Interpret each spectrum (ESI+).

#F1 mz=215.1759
- very strong: 145.1337 [C7H17N2O+]
- strong: 86.0966 [C5H12N+]	128.1071 [C7H14NO+]	215.1757 [C11H23N2O2+ precursor]
- medium: 146.1373	156.1385 [C9H18NO+]	173.1651 [C9H21N2O+]
- weak: 69.0703 [C5H9+]	71.0495 [C4H7O+]	72.0447 [C3H6NO+]	87.0999	129.1107	151.0757	160.0508	198.1489 [C11H20NO2+]
-> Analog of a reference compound (CCC(=O)NCCCCCNC(C)=O); mass difference +14.0157, +CH2. Ion C11H23N2O2+, neutral C11H22N2O2. Reads as one more CH2 (methylated form or homolog). Elutes at 115 s.

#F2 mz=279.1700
- very strong: 114.0914 [C6H12NO+]	131.1180 [C6H15N2O+]
- strong: 72.0811 [C4H10N+]	279.1699 [C15H23N2O3+ precursor]
- medium: 86.0966 [C5H12N+]	107.0492 [C7H7O+]	113.1074 [C6H13N2+]	115.0948	132.1217	149.0235 [C8H5O3+]	220.1333 [C13H18NO2+]	237.1599 [C13H21N2O2+]
- weak: 70.0655	72.0447	84.0809	129.1022	180.1023	182.0795	219.1490	221.1370
-> Ion C15H23N2O3+, likely [M+H]+ of C15H22N2O3; structure open. Class: Phenols. Estimated probability 0.97. Elutes at 118 s.
Chance of each structure for C15H22N2O3 [M+H]+: CC(=O)NCCCCNC(=O)CCc1ccccc1O (in silico), p=0.13; CC(=O)NCCCCNC(=O)CCc1ccc(O)cc1 (in silico), p=0.03; other, p=0.84

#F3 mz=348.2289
- very strong: 204.1022 [C12H14NO2+]	348.2287 [C19H30N3O3+ precursor]
- strong: 147.0441 [C9H7O2+]
- medium: 70.0655 [C4H8N+]	72.0812 [C4H10N+]	84.0810 [C5H10N+]	86.0966 [C5H12N+]	128.1073 [C7H14NO+]	129.1022 [C6H13N2O+]	188.1283 [C9H18NO3+]	202.1916 [C10H24N3O+]	205.1055
- weak: 84.0447	116.0709	120.0810	142.1229	148.0477	185.1647 [C10H21N2O+]	189.1314	203.1949	267.2072	331.1995
-> Level 4: C19H29N3O3 | [M+H]+. Elutes at 119 s.

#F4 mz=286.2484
- very strong: 100.0758 [C5H10NO+]	286.2487 [C15H32N3O2+ precursor]
- medium: 156.1385 [C9H18NO+]	170.1541 [C10H20NO+]
- weak: 70.0655	72.0811 [C4H10N+]	86.0966	101.0791	129.1022	157.1424	171.1496	269.2214 [C15H29N2O2+]
-> Ion C15H32N3O2+, likely [M+H]+ of C15H31N3O2; structure open. Estimated probability 0.89. Elutes at 120 s.
Chance of each structure for C15H31N3O2 [M+H]+: CCCCCC(=O)NCCCCNCCCNC(C)=O (in silico), p=0.09; CC(=O)NCCCCNCCCNC(=O)C(C)C(C)C (in silico), p=0.04; CCCCCC(=O)NCCCNCCCCNC(C)=O (in silico), p=0.04; CC(=O)NCCCNCCCCNC(=O)C(C)C(C)C (in silico), p=0.03; other, p=0.80

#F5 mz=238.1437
- very strong: 90.0915 [C4H12NO+]
- strong: 72.0811 [C4H10N+]	84.0808 [C5H10N+]	86.0966 [C5H12N+]	121.0647 [C8H9O+]	149.0600 [C9H9O2+]	220.1334 [C13H18NO2+]	238.1435 [C13H20NO3+ precursor]
- medium: 70.0657 [C4H8N+]	73.0651 [C4H9O+]	93.0701 [C7H9+]	107.0494 [C7H7O+]	107.0858 [C8H11+]	120.0810 [C8H10N+]	129.1025	135.0805 [C9H11O+]	163.0752 [C10H11O2+]	179.0702 [C10H11O3+]	193.0861 [C11H13O3+]	215.0598	217.0559	226.0596
-> Ion C13H20NO3+, likely [M+H]+ of C13H19NO3; structure open. Estimated probability 0.94. Elutes at 121 s.
Chance of each structure for C13H19NO3 [M+H]+: CC(C)(CO)NC(=O)CCc1ccccc1O, p=0.24; CC(C)(N)COC(=O)CCc1ccccc1O (in silico), p=0.06; other, p=0.70

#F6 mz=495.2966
- very strong: 495.2967 [C28H39N4O4+ precursor]
- strong: 112.1121 [C7H14N+]
- medium: 84.0810 [C5H10N+]	98.0965 [C6H12N+]	100.0757 [C5H10NO+]	129.1387 [C7H17N2+]	155.1180 [C8H15N2O+]	225.0912 [C15H13O2+]	253.0861 [C16H13O3+]	271.0961 [C16H15O4+]	421.2126 [C25H29N2O4+]	452.2545 [C26H34N3O4+]	466.2704 [C27H36N3O4+]	467.2733	478.2697 [C28H36N3O4+]
- weak: 56.0500 [C3H6N+]	58.0656 [C3H8N+]	72.0811 [C4H10N+]	113.0708 [C5H9N2O+]	169.1334 [C9H17N2O+]	213.0911 [C14H13O2+]	350.1758 [C22H24NO3+]
-> Ion C28H39N4O4+, likely [M+H]+ of C28H38N4O4; structure open. Class: Macrolactams. Estimated probability 0.98. Elutes at 121 s.
Chance of each structure for C28H38N4O4 [M+H]+: O=C1CC2NCCCNCCCCN(CCCN1)C(=O)CCc1ccc(O)c(c1)Oc1ccc2cc1 (in silico), p=0.18; other, p=0.82

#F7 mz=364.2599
- very strong: 206.1178 [C12H16NO2+]	364.2599 [C20H34N3O3+ precursor]
- medium: 107.0492 [C7H7O+]	142.1228 [C8H16NO+]	207.1211
- weak: 100.0758	149.0599 [C9H9O2+]	347.2319
-> Ion C20H34N3O3+, likely [M+H]+ of C20H33N3O3; structure open. Estimated probability 0.80. Elutes at 125 s.
Chance of each structure for C20H33N3O3 [M+H]+: CCCC(=O)NCCCCNCCCNC(=O)CCc1ccc(O)cc1 (in silico), p=0.17; other, p=0.83

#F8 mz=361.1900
- very strong: 86.0966 [C5H12N+]	116.0707 [C5H10NO2+]	315.1815 [C17H23N4O2+]	361.1880 [C18H25N4O4+ precursor]
- strong: 70.0655 [C4H8N+]	72.0812 [C4H10N+]	120.0808 [C8H10N+]	219.1497 [C13H19N2O+]
- medium: 84.0810 [C5H10N+]	104.0529	129.1024 [C6H13N2O+]	136.0759 [C8H10NO+]	147.0441 [C9H7O2+]	185.1649 [C10H21N2O+]	204.1021 [C12H14NO2+]	213.1599 [C11H21N2O2+]	217.1357	229.1559 [C11H21N2O3+]	247.1187 [C12H15N4O2+]	247.1444 [C14H19N2O2+]	300.1710 [C17H22N3O2+]	316.1882 [C17H24N4O2+•]
-> The ion is C18H25N4O4+. Estimated probability 0.92. Elutes at 126 s.

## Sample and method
Species: Rattus norvegicus
Instrument: Q Exactive
Material: feces
Title: ONR RatStudy
Repository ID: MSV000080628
